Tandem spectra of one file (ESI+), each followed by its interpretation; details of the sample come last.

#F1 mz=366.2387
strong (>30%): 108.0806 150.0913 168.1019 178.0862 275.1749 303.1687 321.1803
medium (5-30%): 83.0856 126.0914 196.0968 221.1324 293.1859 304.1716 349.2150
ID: C19H32N3O4+ fits the precursor and fragments; [M+H]+ of C19H31N3O4. Structure not assigned. Elutes at 3.7 min.
Annotated peaks: 321.1803 C17H25N2O4+ (loss of C2H7N); 293.1859 C16H25N2O3+ (loss of C3H7NO); 275.1749 C16H23N2O2+ (loss of C3H9NO2); 221.1324 C17H17+; 196.0968 C10H14NO3+; 178.0862 C10H12NO2+; 168.1019 C9H14NO2+; 150.0913 C9H12NO+; 126.0914 C7H12NO+; 108.0806 C7H10N+; 83.0856 C6H11+

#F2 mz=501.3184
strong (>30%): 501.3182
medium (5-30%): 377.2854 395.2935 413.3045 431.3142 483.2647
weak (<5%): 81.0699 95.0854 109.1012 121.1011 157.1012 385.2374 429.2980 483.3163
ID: Composition C28H46NaO6+; not identified further. Another ion of the same compound would help confirm this. (p = 0.94). Elutes at 3.7 min.
Annotated peaks: 501.3182 C28H46NaO6+ precursor; 413.3045 C27H41O3+ (loss of CH5NaO3); 377.2854 C27H37O+; 157.1012 C12H13+; 121.1011 C9H13+; 109.1012 C8H13+; 95.0854 C7H11+; 81.0699 C6H9+

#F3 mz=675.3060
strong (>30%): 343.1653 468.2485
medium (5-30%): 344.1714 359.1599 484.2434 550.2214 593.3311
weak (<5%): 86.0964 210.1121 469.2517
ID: No annotation. Elutes at 3.8 min.

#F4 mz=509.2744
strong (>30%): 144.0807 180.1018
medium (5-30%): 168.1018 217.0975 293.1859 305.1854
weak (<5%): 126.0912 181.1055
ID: Not annotated. Elutes at 3.9 min.

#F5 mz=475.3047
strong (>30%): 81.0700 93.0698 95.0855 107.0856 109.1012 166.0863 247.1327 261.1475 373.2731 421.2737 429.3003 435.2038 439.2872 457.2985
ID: Composition C28H43O6+; not identified further. (p = 0.93). Elutes at 4.0 min.
Annotated peaks: 429.3003 C27H41O4+ (loss of CH2O2); 421.2737 C28H37O3+ (loss of 3 H2O); 373.2731 C24H37O3+; 261.1475 C16H21O3+; 247.1327 C15H19O3+; 109.1012 C8H13+; 107.0856 C8H11+; 95.0855 C7H11+; 93.0698 C7H9+; 81.0700 C6H9+

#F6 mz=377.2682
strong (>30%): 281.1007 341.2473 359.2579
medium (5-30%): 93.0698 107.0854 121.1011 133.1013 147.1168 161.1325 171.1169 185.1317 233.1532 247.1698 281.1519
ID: Composition C23H37O4+; not identified further. Another ion of the same compound would help confirm this. (p = 0.98). Elutes at 4.1 min.
Annotated peaks: 359.2579 C23H35O3+ (loss of H2O); 341.2473 C23H33O2+ (loss of 2 H2O); 247.1698 C16H23O2+; 233.1532 C15H21O2+; 185.1317 C14H17+; 171.1169 C13H15+; 161.1325 C12H17+; 147.1168 C11H15+; 133.1013 C10H13+; 121.1011 C9H13+; 107.0854 C8H11+; 93.0698 C7H9+

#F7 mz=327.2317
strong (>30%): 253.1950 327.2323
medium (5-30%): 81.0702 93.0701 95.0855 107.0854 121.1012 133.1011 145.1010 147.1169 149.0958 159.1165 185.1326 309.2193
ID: Composition C22H31O2+; not identified further. (p = 0.99). Elutes at 4.2 min.
Annotated peaks: 327.2323 C22H31O2+ precursor; 253.1950 C19H25+ (loss of C3H6O2); 185.1326 C14H17+; 159.1165 C12H15+; 149.0958 C10H13O+; 147.1169 C11H15+; 145.1010 C11H13+; 133.1011 C10H13+; 121.1012 C9H13+; 107.0854 C8H11+; 95.0855 C7H11+; 93.0701 C7H9+; 81.0702 C6H9+

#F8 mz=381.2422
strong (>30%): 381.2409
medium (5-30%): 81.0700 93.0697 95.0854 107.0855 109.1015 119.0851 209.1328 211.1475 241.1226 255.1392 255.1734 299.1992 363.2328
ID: Composition C25H33O3+; not identified further. (p = 0.97). Elutes at 4.2 min.
Annotated peaks: 381.2409 C25H33O3+ precursor; 363.2328 C25H31O2+ (loss of H2O); 299.1992 C20H27O2+ (loss of C5H6O); 255.1734 C18H23O+; 241.1226 C16H17O2+; 211.1475 C16H19+; 209.1328 C16H17+; 119.0851 C9H11+; 109.1015 C8H13+; 107.0855 C8H11+; 95.0854 C7H11+; 93.0697 C7H9+; 81.0700 C6H9+

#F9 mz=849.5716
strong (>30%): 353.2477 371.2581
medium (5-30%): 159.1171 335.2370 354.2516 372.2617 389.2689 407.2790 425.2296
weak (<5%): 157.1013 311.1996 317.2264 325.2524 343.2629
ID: Composition C48H81O12+; not identified further. Likely class: Steroids and steroid derivatives. (p = 1.00). Elutes at 4.3 min.
Annotated peaks: 407.2790 C24H39O5+; 389.2689 C24H37O4+; 371.2581 C24H35O3+; 353.2477 C24H33O2+; 343.2629 C23H35O2+; 335.2370 C24H31O+; 311.1996 C21H27O2+; 159.1171 C12H15+; 157.1013 C12H13+
Candidates for C24H40O6 [2M+H]+, with the chance of each: CC(CCC(=O)O)C1CCC2C3C(O)C(O)C4CC(O)CCC4(C)C3CC(O)C12C, p=0.30; 1beta-Hydroxycholic acid, CC(CCC(=O)O)C1CCC2C3C(O)CC4CC(O)CC(O)C4(C)C3CC(O)C12C, p=0.07; 2b-Hydroxycholate, CC(CCC(=O)O)C1CCC2C3C(O)CC4CC(O)C(O)CC4(C)C3CC(O)C12C, p=0.06; CC(CCC(=O)O)C1CCC2C3C(O)CC4(O)CC(O)CCC4(C)C3CC(O)C12C, p=0.04; something else, p=0.53

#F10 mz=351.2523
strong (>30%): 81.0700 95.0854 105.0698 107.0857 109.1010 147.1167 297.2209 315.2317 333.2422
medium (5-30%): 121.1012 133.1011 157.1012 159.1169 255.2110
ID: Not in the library, but it fragments like pregnenolone (CC(=O)C1CCC2C3CC=C4CC(O)CCC4(C)C3CCC12C) offset by +34.0055 = +H2O2. That gives C21H34O4 ([M+H]+). The formula is firmer than the structure. Elutes at 4.3 min.
Annotated peaks: 333.2422 C21H33O3+ (loss of H2O); 315.2317 C21H31O2+ (loss of 2 H2O); 255.2110 C19H27+ (loss of C2H8O4); 159.1169 C12H15+; 157.1012 C12H13+; 147.1167 C11H15+; 133.1011 C10H13+; 121.1012 C9H13+; 109.1010 C8H13+; 107.0857 C8H11+; 105.0698 C8H9+; 95.0854 C7H11+; 81.0700 C6H9+

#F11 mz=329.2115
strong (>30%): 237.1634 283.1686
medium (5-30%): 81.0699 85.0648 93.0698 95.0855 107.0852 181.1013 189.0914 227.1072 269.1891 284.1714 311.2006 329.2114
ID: Composition C21H29O3+; not identified further. (p = 0.99). Elutes at 4.4 min.
Annotated peaks: 329.2114 C21H29O3+ precursor; 311.2006 C21H27O2+ (loss of H2O); 283.1686 C19H23O2+ (loss of C2H6O); 269.1891 C19H25O+ (loss of C2H4O2); 237.1634 C18H21+ (loss of C3H8O3); 227.1072 C15H15O2+; 189.0914 C12H13O2+; 181.1013 C14H13+; 107.0852 C8H11+; 95.0855 C7H11+; 93.0698 C7H9+; 85.0648 C5H9O+; 81.0699 C6H9+

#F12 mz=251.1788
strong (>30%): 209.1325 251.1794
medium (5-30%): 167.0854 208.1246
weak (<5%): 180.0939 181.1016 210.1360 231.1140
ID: Composition C19H23+; not identified further. (p = 1.00). Elutes at 4.5 min.
Annotated peaks: 251.1794 C19H23+ precursor; 209.1325 C16H17+ (loss of C3H6); 208.1246 C16H16+•; 181.1016 C14H13+ (loss of C5H10); 167.0854 C13H11+ (loss of C6H12)

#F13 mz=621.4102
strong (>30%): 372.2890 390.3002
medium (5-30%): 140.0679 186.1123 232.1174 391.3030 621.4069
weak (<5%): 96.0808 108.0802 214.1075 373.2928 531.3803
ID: Unassigned. Elutes at 4.5 min.

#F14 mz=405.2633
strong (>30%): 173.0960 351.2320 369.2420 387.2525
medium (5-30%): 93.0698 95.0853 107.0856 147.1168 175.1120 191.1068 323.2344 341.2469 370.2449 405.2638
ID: Level 3: related to the [M+H-H2O]+ ion of Muricholic acid, CC(CCC(=O)O)C1CCC2C3C(O)C(O)C4CC(O)CCC4(C)C3CCC12C, with +O -H2 (+13.9793 Da). Ion formula C24H37O5+. The formula is firmer than the structure. Elutes at 4.6 min.
Annotated peaks: 405.2638 C24H37O5+ precursor; 387.2525 C24H35O4+ (loss of H2O); 369.2420 C24H33O3+ (loss of 2 H2O); 351.2320 C24H31O2+ (loss of 3 H2O); 191.1068 C12H15O2+; 175.1120 C12H15O+; 173.0960 C12H13O+; 147.1168 C11H15+; 107.0856 C8H11+; 95.0853 C7H11+

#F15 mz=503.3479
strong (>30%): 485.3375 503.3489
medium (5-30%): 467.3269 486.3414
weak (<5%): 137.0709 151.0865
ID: Formula only (level 4): C29H46N2O5, [M+H]+. Elutes at 4.6 min.
Annotated peaks: 503.3489 C29H47N2O5+ precursor; 485.3375 C29H45N2O4+ (loss of H2O); 467.3269 C29H43N2O3+ (loss of 2 H2O)

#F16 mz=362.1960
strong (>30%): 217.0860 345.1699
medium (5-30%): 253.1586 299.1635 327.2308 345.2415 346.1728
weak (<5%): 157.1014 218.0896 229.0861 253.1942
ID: C20H28NO5+; most likely C20H24O5 as [M+NH4]+. No structure assigned. (p = 0.99). Elutes at 4.6 min.
Annotated peaks: 345.1699 C20H25O5+ (loss of NH3); 299.1635 C19H23O3+ (loss of CH5NO2); 253.1586 C18H21O+; 229.0861 C14H13O3+; 217.0860 C13H13O3+; 157.1014 C12H13+

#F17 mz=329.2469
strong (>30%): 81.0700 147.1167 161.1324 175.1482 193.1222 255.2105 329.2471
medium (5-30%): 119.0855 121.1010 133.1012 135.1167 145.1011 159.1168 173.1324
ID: Composition C22H33O2+; not identified further. Likely class: Steroids and steroid derivatives. (p = 1.00). Elutes at 4.6 min.
Annotated peaks: 329.2471 C22H33O2+ precursor; 255.2105 C19H27+ (loss of C3H6O2); 193.1222 C12H17O2+; 175.1482 C13H19+; 173.1324 C13H17+; 161.1324 C12H17+; 159.1168 C12H15+; 147.1167 C11H15+; 145.1011 C11H13+; 135.1167 C10H15+; 133.1012 C10H13+; 121.1010 C9H13+; 119.0855 C9H11+; 81.0700 C6H9+

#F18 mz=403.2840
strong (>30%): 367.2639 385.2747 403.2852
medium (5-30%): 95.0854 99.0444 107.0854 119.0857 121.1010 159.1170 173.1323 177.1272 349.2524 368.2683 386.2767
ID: Level 3: related to the [M+H]+ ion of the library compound, CC(CCC(=O)O)C1CCC2C3C(=O)CC4CC(=O)CCC4(C)C3CCC12C, with +CH2 (+14.0157 Da). Ion C25H39O4+, neutral C25H38O4. Treat the relationship as a lead only. Elutes at 4.6 min.
Annotated peaks: 403.2852 C25H39O4+ precursor; 385.2747 C25H37O3+ (loss of H2O); 367.2639 C25H35O2+ (loss of 2 H2O); 349.2524 C25H33O+ (loss of 3 H2O); 177.1272 C12H17O+; 173.1323 C13H17+; 159.1170 C12H15+; 121.1010 C9H13+; 119.0857 C9H11+; 107.0854 C8H11+; 95.0854 C7H11+

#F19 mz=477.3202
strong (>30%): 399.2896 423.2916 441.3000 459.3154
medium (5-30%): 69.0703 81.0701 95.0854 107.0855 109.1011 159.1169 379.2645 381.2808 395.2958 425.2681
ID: Composition C28H45O6+; not identified further. (p = 0.99). Elutes at 4.6 min.
Annotated peaks: 441.3000 C28H41O4+ (loss of 2 H2O); 425.2681 C27H37O4+ (loss of CH8O2); 399.2896 C26H39O3+ (loss of C2H6O3); 395.2958 C27H39O2+ (loss of CH6O4); 379.2645 C26H35O2+ (loss of C2H10O4); 159.1169 C12H15+; 109.1011 C8H13+; 107.0855 C8H11+; 95.0854 C7H11+; 81.0701 C6H9+; 69.0703 C5H9+

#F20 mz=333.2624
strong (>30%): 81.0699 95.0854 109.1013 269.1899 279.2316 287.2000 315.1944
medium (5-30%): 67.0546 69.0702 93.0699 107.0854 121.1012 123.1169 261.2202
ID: C18H37O5+; most likely C18H36O5 as [M+H]+. No structure assigned. Likely class: Fatty Acyls. (p = 0.91). Elutes at 4.6 min.
Annotated peaks: 279.2316 C18H31O2+ (loss of 3 H2O); 261.2202 C18H29O+ (loss of H8O4); 123.1169 C9H15+; 121.1012 C9H13+; 109.1013 C8H13+; 107.0854 C8H11+; 95.0854 C7H11+; 93.0699 C7H9+; 81.0699 C6H9+; 69.0702 C5H9+; 67.0546 C5H7+

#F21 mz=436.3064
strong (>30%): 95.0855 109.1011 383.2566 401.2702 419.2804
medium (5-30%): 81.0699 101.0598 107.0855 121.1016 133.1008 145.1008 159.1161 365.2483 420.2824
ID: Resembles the [M+NH4]+ spectrum of Digitoxigenin (CC12CCC(O)CC1CCC1C2CCC2(C)C(C3=CC(=O)OC3)CCC12O, m/z 392.2795); the precursor differs by +C2H4O. Likely C25H38O5, observed as [M+NH4]+. The formula is firmer than the structure. Elutes at 4.7 min.
Annotated peaks: 419.2804 C25H39O5+ (loss of NH3); 401.2702 C25H37O4+ (loss of H2O + NH3); 383.2566 C25H35O3+ (loss of 2 H2O + NH3); 365.2483 C25H33O2+ (loss of H9NO3); 159.1161 C12H15+; 145.1008 C11H13+; 133.1008 C10H13+; 121.1016 C9H13+; 109.1011 C8H13+; 107.0855 C8H11+; 95.0855 C7H11+; 81.0699 C6H9+

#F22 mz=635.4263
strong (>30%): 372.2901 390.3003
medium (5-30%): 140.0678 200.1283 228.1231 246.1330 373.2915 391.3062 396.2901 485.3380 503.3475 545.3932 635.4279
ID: Best formula C35H58N2O8 as [M+H]+; not identified further. Elutes at 4.7 min.
Annotated peaks: 635.4279 C35H59N2O8+ precursor; 545.3932 C32H53N2O5+ (loss of C3H6O3); 503.3475 C29H47N2O5+; 485.3380 C29H45N2O4+; 396.2901 C26H38NO2+; 390.3003 C24H40NO3+; 372.2901 C24H38NO2+; 246.1330 C11H20NO5+; 228.1231 C11H18NO4+; 200.1283 C10H18NO3+

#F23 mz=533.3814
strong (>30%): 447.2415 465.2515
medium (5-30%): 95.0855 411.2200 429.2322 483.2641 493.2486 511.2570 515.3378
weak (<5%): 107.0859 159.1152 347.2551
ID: Not annotated. Elutes at 4.7 min.

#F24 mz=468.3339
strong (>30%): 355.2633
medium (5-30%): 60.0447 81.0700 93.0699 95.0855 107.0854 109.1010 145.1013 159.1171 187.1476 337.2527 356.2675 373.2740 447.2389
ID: Composition C26H46NO6+; not identified further. Likely class: Steroids and steroid derivatives. (p = 0.91). Elutes at 4.7 min.
Annotated peaks: 373.2740 C24H37O3+ (loss of C2H9NO3); 355.2633 C24H35O2+; 337.2527 C24H33O+; 187.1476 C14H19+; 159.1171 C12H15+; 145.1013 C11H13+; 109.1010 C8H13+; 107.0854 C8H11+; 95.0855 C7H11+; 93.0699 C7H9+; 81.0700 C6H9+

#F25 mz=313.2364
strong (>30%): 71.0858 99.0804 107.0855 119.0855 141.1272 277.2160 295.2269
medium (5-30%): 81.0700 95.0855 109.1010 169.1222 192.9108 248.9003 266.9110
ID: Ion formula probably C18H33O4+. (p = 0.72). Elutes at 4.8 min.
Annotated peaks: 295.2269 C18H31O3+ (loss of H2O); 277.2160 C18H29O2+ (loss of 2 H2O); 169.1222 C10H17O2+; 141.1272 C9H17O+; 119.0855 C9H11+; 109.1010 C8H13+; 107.0855 C8H11+; 99.0804 C6H11O+; 95.0855 C7H11+; 81.0700 C6H9+; 71.0858 C5H11+
Candidates for C18H32O4 [M+H]+, with the chance of each: CCCCCC(=O)CCCC(=O)CCCCCCCC(=O)O (in silico), p=0.09; something else, p=0.91

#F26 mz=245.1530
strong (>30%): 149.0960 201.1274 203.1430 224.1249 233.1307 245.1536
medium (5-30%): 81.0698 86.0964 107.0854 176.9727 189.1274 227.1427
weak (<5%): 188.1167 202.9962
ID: Composition C16H21O2+; not identified further. Likely class: Benzopyrans. (p = 1.00). Elutes at 4.9 min.
Annotated peaks: 245.1536 C16H21O2+ precursor; 227.1427 C16H19O+ (loss of H2O); 203.1430 C14H19O+ (loss of C2H2O); 201.1274 C14H17O+ (loss of C2H4O); 189.1274 C13H17O+ (loss of C3H4O); 149.0960 C10H13O+ (loss of C6H8O); 107.0854 C8H11+; 81.0698 C6H9+

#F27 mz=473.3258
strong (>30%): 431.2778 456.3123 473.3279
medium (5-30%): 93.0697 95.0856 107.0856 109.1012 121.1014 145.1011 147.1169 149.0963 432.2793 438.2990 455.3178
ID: Composition C29H45O5+; not identified further. (p = 0.97). Elutes at 5.0 min.
Annotated peaks: 473.3279 C29H45O5+ precursor; 431.2778 C26H39O5+ (loss of C3H6); 149.0963 C10H13O+; 147.1169 C11H15+; 145.1011 C11H13+; 121.1014 C9H13+; 109.1012 C8H13+; 107.0856 C8H11+; 95.0856 C7H11+; 93.0697 C7H9+

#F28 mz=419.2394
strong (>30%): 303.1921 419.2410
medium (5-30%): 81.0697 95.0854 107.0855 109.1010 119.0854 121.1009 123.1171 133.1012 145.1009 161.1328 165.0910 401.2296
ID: C22H36NaO6+; most likely C22H36O6 as [M+Na]+. No structure assigned. (p = 0.93). Elutes at 5.0 min.
Annotated peaks: 419.2410 C22H36NaO6+ precursor; 401.2296 C22H34NaO5+ (loss of H2O); 303.1921 C17H28NaO3+; 165.0910 C10H13O2+; 161.1328 C12H17+; 145.1009 C11H13+; 133.1012 C10H13+; 123.1171 C9H15+; 121.1009 C9H13+; 119.0854 C9H11+; 109.1010 C8H13+; 107.0855 C8H11+; 95.0854 C7H11+; 81.0697 C6H9+

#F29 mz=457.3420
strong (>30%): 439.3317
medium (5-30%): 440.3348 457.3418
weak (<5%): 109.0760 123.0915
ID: C28H45N2O3+; most likely C28H44N2O3 as [M+H]+. No structure assigned. (p = 0.91). Elutes at 5.1 min.
Annotated peaks: 457.3418 C28H45N2O3+ precursor; 439.3317 C28H43N2O2+ (loss of H2O); 123.0915 C7H11N2+; 109.0760 C6H9N2+

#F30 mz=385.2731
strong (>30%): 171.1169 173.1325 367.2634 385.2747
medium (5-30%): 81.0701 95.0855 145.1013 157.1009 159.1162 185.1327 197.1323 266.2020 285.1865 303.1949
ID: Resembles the [M+H-2H2O]+ spectrum of cholic acid (CC(CCC(=O)O)C1CCC2C3C(O)CC4CC(O)CCC4(C)C3CC(O)C12C, m/z 373.2737); the precursor differs by +C. That gives C25H37O3+. Treat the relationship as a lead only. Elutes at 5.1 min.
Annotated peaks: 385.2747 C25H37O3+ precursor; 367.2634 C25H35O2+ (loss of H2O); 266.2020 C20H26+•; 197.1323 C15H17+; 185.1327 C14H17+; 173.1325 C13H17+; 171.1169 C13H15+; 159.1162 C12H15+; 157.1009 C12H13+; 145.1013 C11H13+

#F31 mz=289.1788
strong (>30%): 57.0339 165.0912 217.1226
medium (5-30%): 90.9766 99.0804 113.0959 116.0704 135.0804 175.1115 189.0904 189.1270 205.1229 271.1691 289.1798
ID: Ion formula probably C18H25O3+. (p = 0.83). Elutes at 5.1 min.
Annotated peaks: 289.1798 C18H25O3+ precursor; 271.1691 C18H23O2+ (loss of H2O); 217.1226 C14H17O2+ (loss of C4H8O); 205.1229 C13H17O2+ (loss of C5H8O); 189.1270 C13H17O+; 189.0904 C12H13O2+; 175.1115 C12H15O+; 165.0912 C10H13O2+; 135.0804 C9H11O+; 113.0959 C7H13O+; 99.0804 C6H11O+; 57.0339 C3H5O+

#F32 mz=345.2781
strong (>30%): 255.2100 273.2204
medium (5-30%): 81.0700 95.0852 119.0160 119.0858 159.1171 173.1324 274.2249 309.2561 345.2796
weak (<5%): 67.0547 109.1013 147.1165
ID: Composition C23H37O2+; not identified further. Likely class: Steroids and steroid derivatives. (p = 1.00). Elutes at 5.1 min.
Annotated peaks: 345.2796 C23H37O2+ precursor; 273.2204 C19H29O+ (loss of C4H8O); 255.2100 C19H27+ (loss of C4H10O2); 173.1324 C13H17+; 159.1171 C12H15+; 147.1165 C11H15+; 119.0858 C9H11+; 109.1013 C8H13+; 95.0852 C7H11+; 81.0700 C6H9+; 67.0547 C5H7+

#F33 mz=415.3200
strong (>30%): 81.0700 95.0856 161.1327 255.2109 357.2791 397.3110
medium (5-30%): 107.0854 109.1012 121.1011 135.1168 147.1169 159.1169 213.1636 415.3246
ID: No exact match. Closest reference: Methyl Deoxycholate, COC(=O)CCC(C)C1CCC2C3CCC4CC(O)CCC4(C)C3CC(O)C12C ([M+H-H2O]+ 389.3050), shifted by +26.0157 (+C2H2). That gives C27H43O3+. The link is tentative. Elutes at 5.1 min.
Annotated peaks: 415.3246 C27H43O3+ precursor; 397.3110 C27H41O2+ (loss of H2O); 357.2791 C24H37O2+ (loss of C3H6O); 255.2109 C19H27+; 213.1636 C16H21+; 161.1327 C12H17+; 159.1169 C12H15+; 147.1169 C11H15+; 135.1168 C10H15+; 121.1011 C9H13+; 109.1012 C8H13+; 107.0854 C8H11+; 95.0856 C7H11+; 81.0700 C6H9+

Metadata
Organism or sample type: Rattus norvegicus
MS platform: maXis
Preparation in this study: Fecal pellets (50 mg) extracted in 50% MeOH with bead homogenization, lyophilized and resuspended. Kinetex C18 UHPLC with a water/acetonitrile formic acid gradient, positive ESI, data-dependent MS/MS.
This injection: method: C18 reverse-phase LC-MS/MS, positive polarity; material: feces
Title: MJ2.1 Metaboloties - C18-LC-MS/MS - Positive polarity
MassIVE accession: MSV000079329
